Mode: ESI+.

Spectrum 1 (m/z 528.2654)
[81.0705,4];
[85.0288,3];
[109.1015,4] C8H13+;
[123.1170,17] C9H15+;
[127.1119,22] C8H15O+;
[145.0499,5] C6H9O4+;
[151.1118,9] C10H15O+;
[169.1223,100] C10H17O2+;
[187.1329,41] C10H19O3+;
[331.1748,7] C16H27O7+
Interpretation: C22H42NO13+; most likely C22H38O13 as [M+NH4]+. No structure assigned. Confidence 0.98. Retention time: 243 s.

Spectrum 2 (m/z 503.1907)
[85.0289,17] C4H5O2+;
[137.0597,100] C8H9O2+;
[161.0596,18] C10H9O2+;
[163.0752,12] C10H11O2+;
[175.0753,57] C11H11O2+;
[199.0752,20] C13H11O2+;
[279.1014,14] C18H15O3+;
[291.1013,24] C19H15O3+;
[311.1275,30] C19H19O4+;
[323.1275,38] C20H19O4+
Interpretation: Ion formula C26H31O10+; adduct and structure open. Confidence 1.00. Retention time: 283 s.

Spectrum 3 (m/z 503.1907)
[85.0290,30] C4H5O2+;
[97.0288,11] C5H5O2+;
[131.0492,28] C9H7O+;
[137.0597,49] C8H9O2+;
[161.0597,25] C10H9O2+;
[163.0753,100] C10H11O2+;
[175.0754,27] C11H11O2+;
[179.0702,10] C10H11O3+;
[187.0753,24] C12H11O2+;
[311.1275,21] C19H19O4+
Interpretation: Ion formula C26H31O10+; adduct and structure open. Confidence 0.99. Retention time: 246 s.

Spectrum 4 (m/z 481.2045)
[227.0524,1];
[233.1513,5] C13H22NaO2+;
[271.0424,4] C9H12NaO8+;
[377.1930,2];
[395.2042,11] C19H32NaO7+ loss of C3H2O3;
[419.2023,3] C21H32NaO7+ loss of CH2O3;
[437.2146,47] C21H34NaO8+ loss of CO2;
[481.2046,100] C22H34NaO10+ precursor
Interpretation: C22H34NaO10+; most likely C22H34O10 as [M+Na]+. No structure assigned. Confidence 0.97. Retention time: 319 s.
Structure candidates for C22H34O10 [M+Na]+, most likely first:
- 35% CC1=CC(=O)CC(C)(C)C1CCC(C)OC1OC(COC(=O)CC(=O)O)C(O)C(O)C1O
- 65% other

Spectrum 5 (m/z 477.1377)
[131.0491,4] C9H7O+;
[227.0528,4] C8H12NaO6+;
[229.0840,9] C12H14NaO3+;
[269.0995,6] C11H18NaO6+;
[271.0420,8] C9H12NaO8+;
[311.1100,26] C13H20NaO7+;
[355.0998,43] C14H20NaO9+;
[391.1371,8] C18H24NaO8+ loss of C3H2O3;
[433.1471,54] C20H26NaO9+ loss of CO2;
[477.1371,100] C21H26NaO11+ precursor
Interpretation: C21H26NaO11+; most likely C21H26O11 as [M+Na]+. No structure assigned. Confidence 0.97. Retention time: 342 s.
Structure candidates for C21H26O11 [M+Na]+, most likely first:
- 15% CC(=CCOC(=O)c1ccccc1)COC1OC(COC(=O)CC(=O)O)C(O)C(O)C1O (in silico)
- 85% other

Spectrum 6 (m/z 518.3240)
[85.0290,2];
[86.0970,8] C5H12N+;
[91.0393,3];
[104.1073,75] C5H14NO+;
[184.0733,100] C5H15NO4P+;
[189.0057,3];
[225.0418,6];
[335.2579,5] C21H35O3+;
[500.3131,9] C26H47NO6P+ loss of H2O;
[518.3250,25] C26H49NO7P+ precursor
Interpretation: Fragments are those of a lysophosphatidylcholine. Mass fits LPC 18:3, C26H48NO7P, as [M+H]+. Double-bond position and branching are not determined. Retention time: 456 s.

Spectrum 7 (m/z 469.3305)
[185.1324,51] C14H17+;
[187.1481,90] C14H19+;
[201.1637,94] C15H21+;
[205.1587,64] C14H21O+;
[219.1742,59] C15H23O+;
[249.1481,56];
[405.3151,85] C29H41O+ loss of CH2O2 + H2O;
[423.3255,93];
[451.3204,51] C30H43O3+ loss of H2O;
[469.3312,100] C30H45O4+ precursor
Interpretation: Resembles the [M+H]+ spectrum of a known compound (C=C(C)C1CCC2(C(=O)O)CCC3(C)C(CCC4C5(C)CCC(=O)C(C)(C)C5C(O)CC43C)C12, m/z 471.3469); the precursor differs by -H2. (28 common, 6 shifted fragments) Ion C30H45O4+, neutral C30H44O4. The link is tentative. Retention time: 303 s.

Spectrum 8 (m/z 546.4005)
[71.0863,32] C5H11+;
[85.1017,17] C6H13+;
[89.0602,100];
[121.0649,19] C8H9O+;
[133.0860,81];
[165.0910,21] C10H13O2+;
[177.1122,29];
[247.2057,19] C17H27O+;
[291.2316,44] C19H31O2+;
[403.2312,15] C20H35O8+
Interpretation: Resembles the [M+NH4]+ spectrum of Nonoxynol-9 (CCCCCCCCCc1ccc(OCCOCCOCCOCCOCCOCCOCCOCCOCCO)cc1, m/z 634.4525); the precursor differs by -C4H8O2. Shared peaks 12, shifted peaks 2. Formula C29H52O8, [M+NH4]+. The link is tentative. Retention time: 441 s.

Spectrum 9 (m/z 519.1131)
[161.0600,12] C10H9O2+;
[283.0600,24] C16H11O5+;
[313.0704,100] C17H13O6+;
[323.0902,19] C19H15O5+;
[327.0871,13] C18H15O6+;
[337.0707,60] C19H13O6+;
[351.0864,10] C20H15O6+;
[361.0709,16] C21H13O6+;
[379.0809,85] C21H15O7+;
[483.0924,35] C24H19O11+ loss of 2 H2O
Interpretation: C24H23O13+; most likely C24H22O13 as [M+H]+. No structure assigned. Likely class: Flavonoids. Confidence 0.97. Retention time: 289 s.
Structure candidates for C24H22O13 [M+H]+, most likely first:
- 11% O=C(O)CC(=O)OCC1OC(c2c(O)cc(O)c3c(=O)cc(-c4ccc(O)cc4)oc23)C(O)C(O)C1O
- 9% O=C(O)CC(=O)OCC1OC(c2c(O)cc3oc(-c4ccc(O)cc4)cc(=O)c3c2O)C(O)C(O)C1O (in silico)
- 80% other

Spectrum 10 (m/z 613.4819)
[81.0705,15] C6H9+;
[95.0860,15] C7H11+;
[109.1015,15] C8H13+;
[121.1015,12] C9H13+;
[259.2060,11] C18H27O+;
[261.2207,16] C18H29O+;
[335.2580,24] C21H35O3+;
[337.2733,16] C21H37O3+;
[595.4736,12] C39H63O4+ loss of H2O;
[613.4827,100] C39H65O5+ precursor
Interpretation: Ion formula C39H65O5+; adduct and structure open. Likely class: Glycerolipids. Confidence 1.00. Retention time: 464 s.

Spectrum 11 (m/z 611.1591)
[131.0493,20] C9H7O+;
[287.0556,24] C15H11O6+;
[299.0555,50] C16H11O6+;
[329.0652,100] C17H13O7+;
[353.0657,61] C19H13O7+;
[383.0753,36] C20H15O8+;
[395.0770,32];
[413.0865,33] C21H17O9+;
[431.0976,36] C21H19O10+;
[449.1056,36]
Interpretation: Ion formula C27H31O16+; adduct and structure open. Confidence 1.00. Retention time: 225 s.

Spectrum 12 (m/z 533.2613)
[85.0289,52] C4H5O2+;
[97.0289,13] C5H5O2+;
[127.0392,23] C6H7O3+;
[135.0804,13] C9H11O+;
[145.0496,39] C6H9O4+;
[165.1277,19] C11H17O+;
[179.0701,10] C10H11O3+;
[191.1429,100] C13H19O+;
[193.1591,16] C13H21O+;
[209.1534,16] C13H21O2+
Interpretation: Ion formula C25H41O12+; adduct and structure open. Confidence 0.98. Retention time: 321 s.

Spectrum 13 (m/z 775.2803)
[167.0702,55] C9H11O3+;
[181.0494,56] C9H9O4+;
[233.0807,22] C13H13O4+;
[235.0964,22] C13H15O4+;
[357.1336,29] C20H21O6+;
[385.1279,100] C21H21O7+;
[387.1433,24] C21H23O7+;
[403.1390,14] C21H23O8+;
[417.1542,31] C22H25O8+;
[775.2811,38] C38H47O17+ precursor
Interpretation: Ion formula C38H47O17+; adduct and structure open. Likely class: Lignan glycosides. Confidence 0.97. Retention time: 277 s.

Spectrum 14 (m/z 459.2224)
[85.0290,3];
[109.1015,3];
[119.0857,4];
[127.0391,4];
[133.1012,3];
[135.1169,4] C10H15+;
[137.0961,5] C9H13O+;
[175.1482,14] C13H19+;
[193.1588,18] C13H21O+;
[211.1692,100] C13H23O2+
Interpretation: Ion formula C22H35O10+; adduct and structure open. Likely class: Fatty Acyls. Confidence 1.00. Retention time: 319 s.

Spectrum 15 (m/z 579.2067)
[131.0493,12] C9H7O+;
[167.0702,97] C9H11O3+;
[173.0596,14] C11H9O2+;
[181.0494,21] C9H9O4+;
[233.0807,27] C13H13O4+;
[235.0965,17] C13H15O4+;
[287.0547,24] C15H11O6+;
[387.1436,62] C21H23O7+;
[417.1542,44] C22H25O8+;
[579.2062,100] C28H35O13+ precursor
Interpretation: Ion formula C28H35O13+; adduct and structure open. Likely class: Lignan glycosides. Confidence 1.00. Retention time: 264 s.
Structure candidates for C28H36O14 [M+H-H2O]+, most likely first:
- 15% COc1cc(C2OCC3(OC4OC(CO)C(O)C(O)C4O)C(c4cc(OC)c(O)c(OC)c4)OCC23)cc(OC)c1O
- 85% other

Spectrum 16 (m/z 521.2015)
[103.0545,4];
[131.0492,100] C9H7O+;
[133.0648,2];
[137.0597,5] C8H9O2+;
[161.0597,13] C10H9O2+;
[163.0753,55] C10H11O2+
Interpretation: Ion formula C26H33O11+; adduct and structure open. Confidence 1.00. Retention time: 231 s.

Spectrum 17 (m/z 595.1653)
[121.0285,11] C7H5O2+;
[151.0390,14] C8H7O3+;
[313.0703,65] C17H13O6+;
[343.0811,100] C18H15O7+;
[367.0811,64] C20H15O7+;
[397.0917,45] C21H17O8+;
[409.0914,33];
[427.1021,42] C22H19O9+;
[445.1127,50] C22H21O10+;
[463.1234,38] C22H23O11+
Interpretation: Ion formula C27H31O15+; adduct and structure open. Likely class: Flavonoids. Confidence 1.00. Retention time: 262 s.

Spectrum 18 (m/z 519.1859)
[137.0597,77] C8H9O2+;
[191.0701,23] C11H11O3+;
[217.0858,27] C13H13O3+;
[289.0860,35];
[307.0963,93] C19H15O4+;
[309.1121,35] C19H17O4+;
[321.1120,100] C20H17O4+;
[327.1224,87] C19H19O5+;
[339.1225,86] C20H19O5+;
[357.1329,35] C20H21O6+
Interpretation: Ion formula C26H31O11+; adduct and structure open. Confidence 0.98. Retention time: 305 s.

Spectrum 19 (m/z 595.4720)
[67.0549,9] C5H7+;
[81.0705,11] C6H9+;
[93.0704,13] C7H9+;
[95.0860,15] C7H11+;
[107.0858,8] C8H11+;
[109.1014,13] C8H13+;
[121.1013,13] C9H13+;
[135.1167,11] C10H15+;
[539.4446,11] C36H59O3+ loss of C3H4O;
[595.4720,100] C39H63O4+ precursor
Interpretation: Ion formula C39H63O4+; adduct and structure open. Likely class: Glycerolipids. Confidence 1.00. Retention time: 459 s.

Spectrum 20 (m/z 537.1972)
[93.0702,4];
[121.0285,100] C7H5O2+;
[121.0648,8] C8H9O+;
[131.0494,4] C9H7O+;
[141.0183,3];
[149.0596,26] C9H9O2+;
[167.0699,6] C9H11O3+;
[205.1222,21] C13H17O2+;
[223.1327,10] C13H19O3+;
[241.1430,5] C13H21O4+
Interpretation: Ion formula C26H33O12+; adduct and structure open. Confidence 0.94. Retention time: 422 s.

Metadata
Organism or sample type: Vitex agnus-castus
Instrument: Orbitrap Fusion
Setting: botanical garden, adult live plants
Material: leaf
Project: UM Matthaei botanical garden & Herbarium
Keywords: Plant peptides
Repository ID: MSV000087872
